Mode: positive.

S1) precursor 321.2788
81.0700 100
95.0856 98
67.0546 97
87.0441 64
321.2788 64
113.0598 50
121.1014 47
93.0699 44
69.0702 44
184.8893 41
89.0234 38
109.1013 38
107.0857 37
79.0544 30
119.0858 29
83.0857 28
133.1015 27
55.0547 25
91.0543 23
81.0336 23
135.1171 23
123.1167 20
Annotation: Peaks explained: 95.0856 C7H11+, 81.0700 C6H9+, 67.0546 C5H7+. The ion is C21H37O2+. Retention 6.2 min.

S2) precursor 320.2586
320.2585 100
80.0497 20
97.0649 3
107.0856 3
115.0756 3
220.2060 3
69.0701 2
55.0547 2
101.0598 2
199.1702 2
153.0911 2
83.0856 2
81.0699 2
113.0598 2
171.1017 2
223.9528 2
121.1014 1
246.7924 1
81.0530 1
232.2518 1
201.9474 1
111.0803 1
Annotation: Peaks explained: 115.0756 C6H11O2+, 107.0856 C8H11+, 97.0649 C6H9O+, 80.0497 C5H6N+. The ion is C20H34NO2+. Retention 4.0 min.
Candidates for C20H34NO2 [M]+, with the chance of each: 15-pyridin-1-ium-1-ylpentadecanoic acid, O=C(O)CCCCCCCCCCCCCC[n+]1ccccc1 (29%) | not listed (71%)

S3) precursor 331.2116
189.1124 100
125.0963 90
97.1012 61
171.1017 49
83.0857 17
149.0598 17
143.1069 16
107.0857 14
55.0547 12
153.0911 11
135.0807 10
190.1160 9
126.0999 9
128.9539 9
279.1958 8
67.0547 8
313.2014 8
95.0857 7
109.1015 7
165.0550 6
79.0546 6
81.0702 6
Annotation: Fragment formulas: 189.1124 C9H17O4+, 125.0963 C8H13O+. C17H31O6+; most likely C17H30O6 as [M+H]+. No structure assigned. Retention 4.4 min.
Candidates for C17H30O6 [M+H]+, with the chance of each: O=C(O)CCCCCCCOC(=O)CCCCCCCC(=O)O (in silico) (10%) | not listed (90%)

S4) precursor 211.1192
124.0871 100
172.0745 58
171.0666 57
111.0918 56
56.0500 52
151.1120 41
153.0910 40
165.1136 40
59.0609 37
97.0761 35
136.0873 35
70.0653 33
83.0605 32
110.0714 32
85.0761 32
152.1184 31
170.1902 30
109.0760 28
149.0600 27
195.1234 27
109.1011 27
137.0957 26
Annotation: The ion is C9H15N4O2+. Another ion of the same compound would help confirm this. Retention 7.4 min.

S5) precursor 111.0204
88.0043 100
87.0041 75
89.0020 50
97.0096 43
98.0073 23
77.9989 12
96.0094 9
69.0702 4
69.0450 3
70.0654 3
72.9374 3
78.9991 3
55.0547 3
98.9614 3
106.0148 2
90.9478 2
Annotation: Unassigned. Retention 6.2 min.

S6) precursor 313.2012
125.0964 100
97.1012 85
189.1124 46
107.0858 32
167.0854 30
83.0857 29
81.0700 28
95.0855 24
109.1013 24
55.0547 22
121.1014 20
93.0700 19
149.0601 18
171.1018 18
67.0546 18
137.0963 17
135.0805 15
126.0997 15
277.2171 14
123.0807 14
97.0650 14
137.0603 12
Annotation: Main product ions: 189.1124 C9H17O4+, 167.0854 C13H11+, 125.0964 C8H13O+, 107.0858 C8H11+, 97.1012 C7H13+, 83.0857 C6H11+. Ion formula probably C17H29O5+. Retention 4.4 min.

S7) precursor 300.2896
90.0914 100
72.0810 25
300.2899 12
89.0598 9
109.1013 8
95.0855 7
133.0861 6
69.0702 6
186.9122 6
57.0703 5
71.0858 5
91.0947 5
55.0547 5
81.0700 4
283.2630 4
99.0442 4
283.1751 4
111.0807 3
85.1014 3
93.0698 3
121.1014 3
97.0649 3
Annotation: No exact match. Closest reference: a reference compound, CCCCCCCCCCCCCC(=O)NC(CCC)C(=O)O ([M+H]+ 328.2846), shifted by -27.9949 (-CO). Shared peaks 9, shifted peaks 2. That gives C18H37NO2 ([M+H]+). The scaffold is a hypothesis. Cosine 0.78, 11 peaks. Retention 6.0 min.

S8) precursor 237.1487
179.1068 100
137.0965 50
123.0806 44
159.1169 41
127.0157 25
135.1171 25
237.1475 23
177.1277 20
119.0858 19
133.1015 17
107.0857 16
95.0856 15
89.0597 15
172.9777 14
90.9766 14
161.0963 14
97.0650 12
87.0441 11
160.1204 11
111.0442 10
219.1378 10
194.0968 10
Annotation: Main product ions: 179.1068 C11H15O2+, 137.0965 C9H13O+, 123.0806 C8H11O+. The ion is C14H21O3+. Retention 3.7 min.

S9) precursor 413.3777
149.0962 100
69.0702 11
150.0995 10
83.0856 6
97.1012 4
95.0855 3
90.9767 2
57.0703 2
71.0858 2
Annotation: Main product ions: 149.0962 C10H13O+, 97.1012 C7H13+, 83.0856 C6H11+, 69.0702 C5H9+. The ion is C29H49O+. Class: Prenol lipids. Retention 7.0 min.

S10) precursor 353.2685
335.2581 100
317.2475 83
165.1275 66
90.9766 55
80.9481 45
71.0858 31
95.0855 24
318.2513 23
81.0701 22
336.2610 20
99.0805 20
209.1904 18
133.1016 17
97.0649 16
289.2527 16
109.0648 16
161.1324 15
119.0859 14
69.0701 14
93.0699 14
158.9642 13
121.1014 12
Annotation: Fragments: 335.2581 C21H35O3+, 317.2475 C21H33O2+, 165.1275 C11H17O+. The ion is C21H37O4+. Retention 5.8 min.

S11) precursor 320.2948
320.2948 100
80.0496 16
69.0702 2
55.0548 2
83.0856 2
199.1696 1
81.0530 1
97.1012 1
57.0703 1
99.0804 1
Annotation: Fragments: 80.0496 C5H6N+, 69.0702 C5H9+, 55.0548 C4H7+. C21H38NO+; most likely C21H38NO as [M]+. No structure assigned. Class: Pyridines and derivatives. Retention 4.2 min.
Candidates for C21H38NO [M]+, with the chance of each: 16-pyridin-1-ium-1-ylhexadecan-1-ol, OCCCCCCCCCCCCCCCC[n+]1ccccc1 (16%) | not listed (84%)

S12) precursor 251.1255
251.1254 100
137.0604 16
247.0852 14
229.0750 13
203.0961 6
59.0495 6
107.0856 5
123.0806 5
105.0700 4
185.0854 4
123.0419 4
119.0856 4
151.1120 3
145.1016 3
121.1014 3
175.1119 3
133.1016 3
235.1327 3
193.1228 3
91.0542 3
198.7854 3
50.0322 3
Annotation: The ion is C12H20NaO4+. Another ion of the same compound would help confirm this. Retention 3.6 min.

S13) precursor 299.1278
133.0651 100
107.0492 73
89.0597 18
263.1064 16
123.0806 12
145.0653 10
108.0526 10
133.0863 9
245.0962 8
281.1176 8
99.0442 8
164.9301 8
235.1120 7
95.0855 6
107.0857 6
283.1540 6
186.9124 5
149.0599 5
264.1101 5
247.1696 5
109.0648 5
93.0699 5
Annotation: Fragments: 281.1176 C18H17O3+, 263.1064 C18H15O2+, 245.0962 C18H13O+, 145.0653 C10H9O+, 133.0651 C9H9O+, 107.0492 C7H7O+. Level 3: C18H18O4 | [M+H]+ | Enterolactone or isomer | C(c1cccc(O)c1)C1COC(=O)C1Cc1cccc(O)c1. Belongs to Lignans, neolignans and related compounds / Furanoid lignans. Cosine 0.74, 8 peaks. Retention 3.8 min.

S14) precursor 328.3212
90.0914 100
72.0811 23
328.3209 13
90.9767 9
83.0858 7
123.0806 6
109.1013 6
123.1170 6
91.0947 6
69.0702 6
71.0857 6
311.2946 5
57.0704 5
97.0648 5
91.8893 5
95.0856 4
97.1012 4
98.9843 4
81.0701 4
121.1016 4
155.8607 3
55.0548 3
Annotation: Peaks explained: 90.0914 C4H12NO+, 83.0858 C6H11+, 72.0811 C4H10N+. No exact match. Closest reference: Palmitoylethanolamide, CCCCCCCCCCCCCCCC(=O)NCCO ([M+H]+ 300.2897), shifted by +28.0313 (+C2H4). (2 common, 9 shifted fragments) So [M+H]+ of C20H41NO2. The formula is firmer than the structure. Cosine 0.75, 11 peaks. Retention 6.5 min.

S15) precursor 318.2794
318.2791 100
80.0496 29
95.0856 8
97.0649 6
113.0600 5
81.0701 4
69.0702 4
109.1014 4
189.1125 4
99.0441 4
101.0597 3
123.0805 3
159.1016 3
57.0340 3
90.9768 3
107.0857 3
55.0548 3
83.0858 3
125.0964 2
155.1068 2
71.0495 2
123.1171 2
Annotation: Fragments: 95.0856 C7H11+, 80.0496 C5H6N+. The ion is C21H36NO+. Retention 4.3 min.
Candidates for C21H36NO [M]+, with the chance of each: 16-pyridin-1-ium-1-ylhexadecanal, O=CCCCCCCCCCCCCCCC[n+]1ccccc1 (6%) | CC(=O)CCCCCCCCCCCCCC[n+]1ccccc1 (in silico) (5%) | not listed (89%)

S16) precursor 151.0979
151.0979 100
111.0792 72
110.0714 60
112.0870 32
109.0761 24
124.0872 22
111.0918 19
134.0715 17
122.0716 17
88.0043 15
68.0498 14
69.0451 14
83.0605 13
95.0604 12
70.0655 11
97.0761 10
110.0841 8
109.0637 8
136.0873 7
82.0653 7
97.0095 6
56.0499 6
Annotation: Fragments: 124.0872 C6H10N3+, 112.0870 C5H10N3+, 110.0714 C5H8N3+, 109.0761 C6H9N2+. The ion is C7H11N4+. Retention 7.0 min.

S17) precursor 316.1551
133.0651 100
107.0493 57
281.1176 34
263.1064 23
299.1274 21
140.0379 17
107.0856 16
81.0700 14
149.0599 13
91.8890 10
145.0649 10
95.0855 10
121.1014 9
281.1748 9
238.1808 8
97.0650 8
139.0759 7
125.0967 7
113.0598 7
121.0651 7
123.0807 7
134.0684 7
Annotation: Main product ions: 281.1176 C18H17O3+, 133.0651 C9H9O+, 107.0493 C7H7O+. C18H18O4, [M+NH4]+: Enterolactone or an isomer (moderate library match). C(c1cccc(O)c1)C1COC(=O)C1Cc1cccc(O)c1. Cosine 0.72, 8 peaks. Retention 3.8 min.

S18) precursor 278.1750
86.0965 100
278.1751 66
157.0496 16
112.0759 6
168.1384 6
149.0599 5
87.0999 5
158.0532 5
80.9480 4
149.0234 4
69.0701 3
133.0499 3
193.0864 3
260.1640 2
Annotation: Peaks explained: 168.1384 C10H18NO+, 149.0599 C9H9O2+, 112.0759 C6H10NO+, 86.0965 C5H12N+. The ion is C16H24NO3+. Retention 3.6 min.

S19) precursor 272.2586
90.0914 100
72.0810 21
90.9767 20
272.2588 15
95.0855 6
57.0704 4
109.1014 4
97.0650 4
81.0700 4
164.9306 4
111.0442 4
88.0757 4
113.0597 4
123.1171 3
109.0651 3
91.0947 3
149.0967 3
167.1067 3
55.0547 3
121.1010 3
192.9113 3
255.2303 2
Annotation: Fragments: 90.0914 C4H12NO+, 72.0810 C4H10N+. C16H34NO2+; most likely C16H33NO2 as [M+H]+. No structure assigned. Retention 5.3 min.

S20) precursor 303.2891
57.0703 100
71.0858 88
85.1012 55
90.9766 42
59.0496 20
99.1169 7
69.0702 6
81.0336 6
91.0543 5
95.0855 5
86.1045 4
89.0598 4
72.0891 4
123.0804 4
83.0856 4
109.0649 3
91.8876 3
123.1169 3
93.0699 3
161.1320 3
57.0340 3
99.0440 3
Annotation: Peaks explained: 99.1169 C7H15+, 85.1012 C6H13+, 71.0858 C5H11+, 69.0702 C5H9+, 59.0496 C3H7O+, 57.0703 C4H9+. C18H39O3+; most likely C18H38O3 as [M+H]+. No structure assigned. Retention 6.8 min.

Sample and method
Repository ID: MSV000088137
